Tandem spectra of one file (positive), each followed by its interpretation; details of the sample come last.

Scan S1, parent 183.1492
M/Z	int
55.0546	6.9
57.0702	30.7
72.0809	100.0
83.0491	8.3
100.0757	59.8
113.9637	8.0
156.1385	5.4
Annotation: Ion formula C10H19N2O+; adduct and structure open. Estimated probability 1.00. RT = 171 s.
Peak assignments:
55.0546: C4H7+
57.0702: C4H9+
72.0809: C4H10N+
83.0491: C5H7O+
100.0757: C5H10NO+ loss of C5H9N
156.1385: C9H18NO+ loss of HCN

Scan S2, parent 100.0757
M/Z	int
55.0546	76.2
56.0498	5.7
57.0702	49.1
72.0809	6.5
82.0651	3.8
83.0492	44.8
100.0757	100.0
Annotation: Ion formula C5H10NO+; adduct and structure open. Estimated probability 1.00. RT = 171 s.
Peak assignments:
55.0546: C4H7+ loss of CH3NO
56.0498: C3H6N+ loss of C2H4O
57.0702: C4H9+ loss of HNCO
72.0809: C4H10N+ loss of CO
82.0651: C5H8N+ loss of H2O
83.0492: C5H7O+ loss of NH3
100.0757: C5H10NO+ (precursor)

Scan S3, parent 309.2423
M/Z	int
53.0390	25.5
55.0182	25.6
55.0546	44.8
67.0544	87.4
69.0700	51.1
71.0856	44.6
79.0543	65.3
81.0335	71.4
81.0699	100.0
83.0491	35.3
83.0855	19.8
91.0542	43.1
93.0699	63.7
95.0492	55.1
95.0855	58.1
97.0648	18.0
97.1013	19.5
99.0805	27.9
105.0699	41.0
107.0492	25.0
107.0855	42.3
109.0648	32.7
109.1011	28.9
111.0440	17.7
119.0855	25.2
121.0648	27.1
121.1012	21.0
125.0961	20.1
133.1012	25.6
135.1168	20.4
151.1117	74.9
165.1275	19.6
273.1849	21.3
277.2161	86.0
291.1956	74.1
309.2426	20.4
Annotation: Ion formula C19H33O3+; adduct and structure open. Class: Fatty Acyls. Estimated probability 1.00. RT = 172 s.
Peak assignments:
53.0390: C4H5+
55.0182: C3H3O+
55.0546: C4H7+
67.0544: C5H7+
69.0700: C5H9+
71.0856: C5H11+
79.0543: C6H7+
81.0335: C5H5O+
81.0699: C6H9+
83.0491: C5H7O+
83.0855: C6H11+
91.0542: C7H7+
93.0699: C7H9+
95.0492: C6H7O+
95.0855: C7H11+
97.0648: C6H9O+
97.1013: C7H13+
99.0805: C6H11O+
105.0699: C8H9+
107.0492: C7H7O+
107.0855: C8H11+
109.0648: C7H9O+
109.1011: C8H13+
111.0440: C6H7O2+
119.0855: C9H11+
121.0648: C8H9O+
121.1012: C9H13+
125.0961: C8H13O+
133.1012: C10H13+
135.1168: C10H15+
151.1117: C10H15O+
165.1275: C11H17O+
277.2161: C18H29O2+ loss of CH4O
309.2426: C19H33O3+ (precursor)

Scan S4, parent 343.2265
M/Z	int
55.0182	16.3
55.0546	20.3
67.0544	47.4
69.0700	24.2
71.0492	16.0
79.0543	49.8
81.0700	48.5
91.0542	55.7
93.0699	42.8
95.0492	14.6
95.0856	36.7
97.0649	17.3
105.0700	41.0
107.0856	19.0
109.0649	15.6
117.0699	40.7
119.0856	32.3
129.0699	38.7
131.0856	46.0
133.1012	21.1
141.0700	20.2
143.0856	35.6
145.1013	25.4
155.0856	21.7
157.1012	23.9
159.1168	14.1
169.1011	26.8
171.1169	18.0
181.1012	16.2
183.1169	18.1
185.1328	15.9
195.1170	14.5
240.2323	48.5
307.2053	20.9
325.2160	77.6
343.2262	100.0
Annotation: Ion formula C22H31O3+; adduct and structure open. Estimated probability 1.00. RT = 169 s.
Peak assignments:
55.0182: C3H3O+
55.0546: C4H7+
67.0544: C5H7+
69.0700: C5H9+
71.0492: C4H7O+
79.0543: C6H7+
81.0700: C6H9+
91.0542: C7H7+
93.0699: C7H9+
95.0492: C6H7O+
95.0856: C7H11+
97.0649: C6H9O+
105.0700: C8H9+
107.0856: C8H11+
109.0649: C7H9O+
117.0699: C9H9+
119.0856: C9H11+
129.0699: C10H9+
131.0856: C10H11+
133.1012: C10H13+
141.0700: C11H9+
143.0856: C11H11+
145.1013: C11H13+
155.0856: C12H11+
157.1012: C12H13+
159.1168: C12H15+
169.1011: C13H13+
171.1169: C13H15+
181.1012: C14H13+
183.1169: C14H15+
185.1328: C14H17+
195.1170: C15H15+
307.2053: C22H27O+ loss of 2 H2O
325.2160: C22H29O2+ loss of H2O
343.2262: C22H31O3+ (precursor)

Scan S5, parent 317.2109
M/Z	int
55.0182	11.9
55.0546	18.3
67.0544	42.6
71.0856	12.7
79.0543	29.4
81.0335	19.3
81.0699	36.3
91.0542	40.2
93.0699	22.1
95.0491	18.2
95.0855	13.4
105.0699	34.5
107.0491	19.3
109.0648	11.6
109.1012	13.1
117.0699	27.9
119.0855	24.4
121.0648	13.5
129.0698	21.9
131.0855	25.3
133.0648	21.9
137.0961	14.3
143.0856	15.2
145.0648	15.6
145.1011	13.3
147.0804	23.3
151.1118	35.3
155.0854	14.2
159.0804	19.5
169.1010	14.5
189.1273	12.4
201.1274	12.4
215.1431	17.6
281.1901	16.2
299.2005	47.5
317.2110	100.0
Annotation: Ion formula C20H29O3+; adduct and structure open. Estimated probability 1.00. RT = 171 s.
Peak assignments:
55.0182: C3H3O+
55.0546: C4H7+
67.0544: C5H7+
71.0856: C5H11+
79.0543: C6H7+
81.0335: C5H5O+
81.0699: C6H9+
91.0542: C7H7+
93.0699: C7H9+
95.0491: C6H7O+
95.0855: C7H11+
105.0699: C8H9+
107.0491: C7H7O+
109.0648: C7H9O+
109.1012: C8H13+
117.0699: C9H9+
119.0855: C9H11+
121.0648: C8H9O+
129.0698: C10H9+
131.0855: C10H11+
133.0648: C9H9O+
137.0961: C9H13O+
143.0856: C11H11+
145.0648: C10H9O+
145.1011: C11H13+
147.0804: C10H11O+
151.1118: C10H15O+
155.0854: C12H11+
159.0804: C11H11O+
169.1010: C13H13+
189.1273: C13H17O+
201.1274: C14H17O+
215.1431: C15H19O+
281.1901: C20H25O+ loss of 2 H2O
299.2005: C20H27O2+ loss of H2O
317.2110: C20H29O3+ (precursor)

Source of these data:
Species: Mus musculus
Mass spectrometer: Q Exactive
Material: large intestine tissue
Setting: 2.5 cm from anus
Health: healthy
Treatment: uninfected control
Time: 89 days post infection
Method: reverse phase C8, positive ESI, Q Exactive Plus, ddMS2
Project: Mice GIMap Large-Intestine Positive
